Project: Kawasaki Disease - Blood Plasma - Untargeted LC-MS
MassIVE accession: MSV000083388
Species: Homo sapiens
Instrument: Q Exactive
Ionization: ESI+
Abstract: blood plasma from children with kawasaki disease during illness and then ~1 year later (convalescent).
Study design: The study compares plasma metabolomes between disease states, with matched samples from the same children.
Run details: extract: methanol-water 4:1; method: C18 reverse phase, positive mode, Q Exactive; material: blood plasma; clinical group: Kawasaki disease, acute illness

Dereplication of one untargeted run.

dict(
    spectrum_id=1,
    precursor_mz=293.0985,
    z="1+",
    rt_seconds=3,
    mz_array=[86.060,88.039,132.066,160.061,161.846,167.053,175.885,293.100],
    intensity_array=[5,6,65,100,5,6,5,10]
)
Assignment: [M+H]+ of C10H16N2O8: EDTA, O=C(O)CN(CCN(CC(=O)O)CC(=O)O)CC(=O)O. Likely class: Carboxylic acids and derivatives.
Possible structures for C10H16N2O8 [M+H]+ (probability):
EDTA, O=C(O)CN(CCN(CC(=O)O)CC(=O)O)CC(=O)O 0.91
none of these 0.09
Fragment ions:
293.100 = precursor
160.061 = C6H10NO4+ (*CCN(CC(=O)O)CC(=O)O)
132.066 = C5H10NO3+
88.039 = C3H6NO2+
86.060 = C4H8NO+

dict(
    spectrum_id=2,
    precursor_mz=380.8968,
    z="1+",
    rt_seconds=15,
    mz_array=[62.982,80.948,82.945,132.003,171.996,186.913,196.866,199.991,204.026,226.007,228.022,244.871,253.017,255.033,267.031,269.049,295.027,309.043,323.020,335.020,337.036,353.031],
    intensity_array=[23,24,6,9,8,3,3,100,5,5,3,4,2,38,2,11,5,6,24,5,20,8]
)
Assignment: No confident match or formula.

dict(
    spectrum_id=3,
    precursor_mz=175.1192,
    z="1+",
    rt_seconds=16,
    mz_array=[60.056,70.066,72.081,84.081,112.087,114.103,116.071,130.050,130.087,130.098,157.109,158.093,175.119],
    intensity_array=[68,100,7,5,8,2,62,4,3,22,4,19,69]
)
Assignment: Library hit: Arginine; C6H14N4O2; [M+H]+; N=C(N)NCCCC(N)C(=O)O. (Organic acids and derivatives > Carboxylic acids and derivatives).
Fragment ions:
175.119 = precursor
158.093 = C6H12N3O2+
157.109 = C6H13N4O+
130.098 = C5H12N3O+
116.071 = C5H10NO2+ (*CCCC(N)C(=O)O)
114.103 = C5H12N3+
112.087 = C5H10N3+
72.081 = C4H10N+
70.066 = C4H8N+

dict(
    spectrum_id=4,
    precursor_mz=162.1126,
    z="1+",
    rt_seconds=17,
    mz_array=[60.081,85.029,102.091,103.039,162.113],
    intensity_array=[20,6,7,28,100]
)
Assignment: Composition C7H16NO3+; not identified further.
Fragment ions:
162.113 = precursor
103.039 = C4H7O3+
102.091 = C5H12NO+
85.029 = C4H5O2+
60.081 = C3H10N+

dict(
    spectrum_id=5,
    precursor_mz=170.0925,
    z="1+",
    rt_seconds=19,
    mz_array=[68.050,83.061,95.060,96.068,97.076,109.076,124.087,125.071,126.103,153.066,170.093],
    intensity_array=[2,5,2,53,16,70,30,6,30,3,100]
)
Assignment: [M+H]+, C7H11N3O2, Cn1cncc1CC(N)C(=O)O, 3-methylhistidine [level 2] The isomer 1-Methyl-L-histidine (Cn1cnc(CC(N)C(=O)O)c1) fits about as well. (Organic acids and derivatives > Carboxylic acids and derivatives).
Fragment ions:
170.093 = precursor
153.066 = C7H9N2O2+
126.103 = C6H12N3+
125.071 = C6H9N2O+
124.087 = C6H10N3+
109.076 = C6H9N2+
97.076 = C5H9N2+
95.060 = C5H7N2+
83.061 = C4H7N2+
68.050 = C4H6N+

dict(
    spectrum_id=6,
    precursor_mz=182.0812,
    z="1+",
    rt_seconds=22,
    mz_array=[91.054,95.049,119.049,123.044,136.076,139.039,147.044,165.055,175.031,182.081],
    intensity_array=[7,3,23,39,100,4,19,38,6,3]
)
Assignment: Neutral formula C9H11NO3 ([M+H]+); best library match Tyrosine, SMILES NC(Cc1ccc(O)cc1)C(=O)O.
Fragment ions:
182.081 = precursor
165.055 = C9H9O3+
147.044 = C9H7O2+
136.076 = C8H10NO+
123.044 = C7H7O2+
119.049 = C8H7O+
95.049 = C6H7O+
91.054 = C7H7+

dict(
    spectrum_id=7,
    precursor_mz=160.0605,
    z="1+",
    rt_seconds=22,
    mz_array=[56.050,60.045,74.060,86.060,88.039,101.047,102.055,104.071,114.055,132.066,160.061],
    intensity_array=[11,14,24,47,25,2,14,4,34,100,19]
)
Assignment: Composition C6H10NO4+; not identified further. Likely class: Carboxylic acids and derivatives.
Fragment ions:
160.061 = precursor
132.066 = C5H10NO3+
114.055 = C5H8NO2+
104.071 = C4H10NO2+
102.055 = C4H8NO2+
88.039 = C3H6NO2+
86.060 = C4H8NO+
74.060 = C3H8NO+
60.045 = C2H6NO+
56.050 = C3H6N+

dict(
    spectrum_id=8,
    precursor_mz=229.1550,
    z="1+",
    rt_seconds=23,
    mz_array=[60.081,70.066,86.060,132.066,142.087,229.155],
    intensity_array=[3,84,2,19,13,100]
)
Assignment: Composition C11H21N2O3+; not identified further.
Possible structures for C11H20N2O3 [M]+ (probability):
Tmap, CC(C(=O)N1CCCC1C(=O)[O-])[N+](C)(C)C 0.30
none of these 0.70
Fragment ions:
229.155 = precursor
142.087 = C7H12NO2+
132.066 = C5H10NO3+
70.066 = C4H8N+
60.081 = C3H10N+

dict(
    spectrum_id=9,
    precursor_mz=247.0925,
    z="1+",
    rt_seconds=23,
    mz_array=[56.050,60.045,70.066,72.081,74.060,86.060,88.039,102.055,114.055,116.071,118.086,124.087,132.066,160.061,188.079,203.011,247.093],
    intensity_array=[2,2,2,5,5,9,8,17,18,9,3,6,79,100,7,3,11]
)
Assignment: Composition C9H15N2O6+; not identified further.
Possible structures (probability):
O=C(O)CN(CO)CCN(CC(=O)O)CC(=O)O as [M+H-H2O]+ 0.17
C=[N+](CCN(CC(=O)O)CC(=O)O)CC(=O)O as [M]+ 0.06
none of these 0.77
Fragment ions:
247.093 = precursor
160.061 = C6H10NO4+
132.066 = C5H10NO3+
116.071 = C5H10NO2+
114.055 = C5H8NO2+
102.055 = C4H8NO2+
88.039 = C3H6NO2+
86.060 = C4H8NO+
74.060 = C3H8NO+
72.081 = C4H10N+

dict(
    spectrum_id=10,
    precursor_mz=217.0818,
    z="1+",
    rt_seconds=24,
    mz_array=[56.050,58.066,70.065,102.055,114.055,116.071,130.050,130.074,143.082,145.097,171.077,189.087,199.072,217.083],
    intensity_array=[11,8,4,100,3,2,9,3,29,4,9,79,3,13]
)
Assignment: Likely formula C8H12N2O5 ([M+H]+, ion C8H13N2O5+).
Possible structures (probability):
2-[4-(carboxymethyl)-3-oxopiperazin-1-yl]acetic acid, O=C(O)CN1CCN(CC(=O)O)C(=O)C1 as [M+H]+ 0.29
Ethylenediaminetriacetic acid, O=C(O)CNCCN(CC(=O)O)CC(=O)O as [M+H-H2O]+ 0.18
none of these 0.53
Fragment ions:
217.083 = precursor
189.087 = C7H13N2O4+
171.077 = C7H11N2O3+
143.082 = C6H11N2O2+
130.050 = C5H8NO3+
102.055 = C4H8NO2+
58.066 = C3H8N+
56.050 = C3H6N+

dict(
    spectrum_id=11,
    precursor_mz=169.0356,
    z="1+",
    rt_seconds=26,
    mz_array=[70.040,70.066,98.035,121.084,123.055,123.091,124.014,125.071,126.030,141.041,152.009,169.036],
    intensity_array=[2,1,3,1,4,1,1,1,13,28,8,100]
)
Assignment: Putatively Uric acid (C5H4N4O3, [M+H]+): O=c1[nH]c(=O)c2[nH]c(=O)[nH]c2[nH]1. Class: Organoheterocyclic compounds / Imidazopyrimidines.
Fragment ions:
169.036 = precursor
141.041 = C4H5N4O2+
126.030 = C4H4N3O2+
124.014 = C4H2N3O2+
98.035 = C3H4N3O+

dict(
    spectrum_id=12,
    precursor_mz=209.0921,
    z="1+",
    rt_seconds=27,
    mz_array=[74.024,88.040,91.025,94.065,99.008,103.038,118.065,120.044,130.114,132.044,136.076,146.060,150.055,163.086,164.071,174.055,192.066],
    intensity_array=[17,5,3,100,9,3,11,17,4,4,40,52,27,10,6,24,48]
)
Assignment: Kynurenine, C10H12N2O3, [M+H]+, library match (level 2). SMILES Nc1ccccc1C(=O)CC(N)C(=O)O.
Fragment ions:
192.066 = C10H10NO3+
174.055 = C10H8NO2+
164.071 = C9H10NO2+
163.086 = C9H11N2O+
150.055 = C8H8NO2+
146.060 = C9H8NO+
136.076 = C8H10NO+ (*CC(=O)c1ccccc1N)
132.044 = C8H6NO+
120.044 = C7H6NO+ (*C(=O)c1ccccc1N)
118.065 = C8H8N+
99.008 = C4H3O3+
94.065 = C6H8N+ (*c1ccccc1N)
88.040 = C3H6NO2+
74.024 = C2H4NO2+

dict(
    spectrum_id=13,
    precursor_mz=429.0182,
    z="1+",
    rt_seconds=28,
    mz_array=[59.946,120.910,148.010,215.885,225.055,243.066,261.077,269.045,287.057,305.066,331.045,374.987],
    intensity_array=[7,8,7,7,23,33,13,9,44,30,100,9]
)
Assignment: No confident match or formula.

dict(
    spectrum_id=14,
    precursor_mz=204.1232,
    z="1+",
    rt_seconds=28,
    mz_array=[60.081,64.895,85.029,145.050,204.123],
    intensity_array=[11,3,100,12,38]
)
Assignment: Composition C9H18NO4+; not identified further. Likely class: Carboxylic acids and derivatives.
Fragment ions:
204.123 = precursor
145.050 = C6H9O4+
85.029 = C4H5O2+
60.081 = C3H10N+

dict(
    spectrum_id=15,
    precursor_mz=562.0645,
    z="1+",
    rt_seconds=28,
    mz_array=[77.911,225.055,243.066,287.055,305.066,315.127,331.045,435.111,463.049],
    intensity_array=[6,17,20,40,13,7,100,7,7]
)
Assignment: No annotation.

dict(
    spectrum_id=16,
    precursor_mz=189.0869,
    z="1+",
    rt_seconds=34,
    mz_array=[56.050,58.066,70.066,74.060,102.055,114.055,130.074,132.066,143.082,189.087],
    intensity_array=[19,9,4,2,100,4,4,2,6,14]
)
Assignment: Composition C7H13N2O4+; not identified further. Likely class: Carboxylic acids and derivatives. Possibly formed in the source.
Fragment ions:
189.087 = precursor
143.082 = C6H11N2O2+
102.055 = C4H8NO2+
58.066 = C3H8N+
56.050 = C3H6N+

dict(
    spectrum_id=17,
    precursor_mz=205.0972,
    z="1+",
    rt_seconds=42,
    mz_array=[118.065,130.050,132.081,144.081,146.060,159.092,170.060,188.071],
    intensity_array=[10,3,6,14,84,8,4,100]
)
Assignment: Tryptophan, C11H12N2O2, [M+H]+, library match (level 2). SMILES NC(Cc1c[nH]c2ccccc12)C(=O)O Ambiguous: O=C(O)CNCc1c[nH]c2ccccc12 fits too.
Fragment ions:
188.071 = C11H10NO2+
170.060 = C11H8NO+
159.092 = C10H11N2+
146.060 = C9H8NO+
144.081 = C10H10N+
132.081 = C9H10N+
118.065 = C8H8N+

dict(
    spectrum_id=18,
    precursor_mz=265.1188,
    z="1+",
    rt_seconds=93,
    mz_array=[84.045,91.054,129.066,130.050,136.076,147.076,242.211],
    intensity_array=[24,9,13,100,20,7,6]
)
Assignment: Phenylacetylglutamine, C13H16N2O4, [M+H]+, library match (level 2). SMILES N=C(O)CCC(N=C(O)Cc1ccccc1)C(=O)O.
Fragment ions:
147.076 = C5H11N2O3+
136.076 = C8H10NO+ (*N=C(O)Cc1ccccc1)
130.050 = C5H8NO3+ (*C(CCC(=N)O)C(=O)O)
129.066 = C5H9N2O2+
91.054 = C7H7+ benzyl/tropylium
84.045 = C4H6NO+

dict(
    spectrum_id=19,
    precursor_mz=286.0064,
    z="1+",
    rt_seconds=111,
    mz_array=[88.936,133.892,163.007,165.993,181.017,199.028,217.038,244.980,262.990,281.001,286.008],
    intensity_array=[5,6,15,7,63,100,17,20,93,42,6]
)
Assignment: Unassigned.

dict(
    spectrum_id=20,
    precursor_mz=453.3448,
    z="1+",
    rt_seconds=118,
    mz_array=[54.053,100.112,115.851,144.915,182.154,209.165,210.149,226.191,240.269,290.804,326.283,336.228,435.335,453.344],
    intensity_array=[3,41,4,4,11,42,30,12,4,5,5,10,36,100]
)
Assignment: Composition C24H45N4O4+; not identified further.
Fragment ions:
453.344 = precursor
435.335 = C24H43N4O3+
336.228 = C18H30N3O3+
240.269 = C16H34N+
226.191 = C12H24N3O+
210.149 = C12H20NO2+
209.165 = C12H21N2O+
182.154 = C11H20NO+
100.112 = C6H14N+

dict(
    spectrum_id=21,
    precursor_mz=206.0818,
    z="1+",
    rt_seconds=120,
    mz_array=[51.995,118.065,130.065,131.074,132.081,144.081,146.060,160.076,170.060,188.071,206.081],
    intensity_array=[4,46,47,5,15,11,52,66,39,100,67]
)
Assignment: C11H11NO3, seen as [M+H]+. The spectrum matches Indolelactic acid, O=C(O)C(O)Cc1c[nH]c2ccccc12 (MSI level 2).
Fragment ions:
206.081 = precursor
188.071 = C11H10NO2+
170.060 = C11H8NO+
160.076 = C10H10NO+
146.060 = C9H8NO+
144.081 = C10H10N+
132.081 = C9H10N+ (*Cc1c[nH]c2ccccc12)
130.065 = C9H8N+ indolylmethyl (quinolinium)
118.065 = C8H8N+ (*c1c[nH]c2ccccc12)

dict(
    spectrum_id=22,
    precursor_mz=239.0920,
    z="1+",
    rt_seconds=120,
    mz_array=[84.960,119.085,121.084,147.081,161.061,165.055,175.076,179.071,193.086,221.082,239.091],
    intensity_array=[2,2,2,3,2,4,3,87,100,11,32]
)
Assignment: Likely formula C12H14O5 ([M+H]+, ion C12H15O5+).
Possible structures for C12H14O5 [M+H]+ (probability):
3-carboxy-4-methyl-5-propylene-2-furanpropanoic acid, CC=Cc1oc(CCC(=O)O)c(C(=O)O)c1C 0.40
3,4-dimethyl-5-carboxyethyl-2-furanacrylic acid, Cc1c(C=CC(=O)O)oc(CCC(=O)O)c1C 0.05
none of these 0.55
Fragment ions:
239.091 = precursor
221.082 = C12H13O4+
193.086 = C11H13O3+
179.071 = C10H11O3+
165.055 = C9H9O3+

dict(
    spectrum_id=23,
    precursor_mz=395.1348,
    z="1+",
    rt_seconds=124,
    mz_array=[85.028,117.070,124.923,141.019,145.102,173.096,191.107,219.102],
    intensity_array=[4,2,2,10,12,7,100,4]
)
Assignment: Composition C19H23O9+; not identified further.
Fragment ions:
191.107 = C12H15O2+
173.096 = C12H13O+
145.102 = C11H13+
141.019 = C6H5O4+
85.028 = C4H5O2+

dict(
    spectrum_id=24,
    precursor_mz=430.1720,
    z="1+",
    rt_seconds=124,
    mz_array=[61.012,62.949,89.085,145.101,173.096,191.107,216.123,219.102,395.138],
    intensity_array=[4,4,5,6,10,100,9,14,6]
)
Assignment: Likely formula C19H24O10 ([M+NH4]+, ion C19H28NO10+).
Possible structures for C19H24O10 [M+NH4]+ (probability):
CC(Cc1ccc(C(C)C(=O)OC2OC(C(=O)O)C(O)C(O)C2O)cc1)C(=O)O 0.17
none of these 0.83
Fragment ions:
219.102 = C13H15O3+
216.123 = C10H18NO4+
191.107 = C12H15O2+
173.096 = C12H13O+
145.101 = C11H13+

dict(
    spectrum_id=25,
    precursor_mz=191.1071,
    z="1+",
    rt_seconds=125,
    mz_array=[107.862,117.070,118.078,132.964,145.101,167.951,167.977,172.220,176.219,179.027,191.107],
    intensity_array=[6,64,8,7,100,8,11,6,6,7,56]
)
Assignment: Composition C12H15O2+; not identified further. Possibly formed in the source.
Fragment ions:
191.107 = precursor
145.101 = C11H13+
117.070 = C9H9+
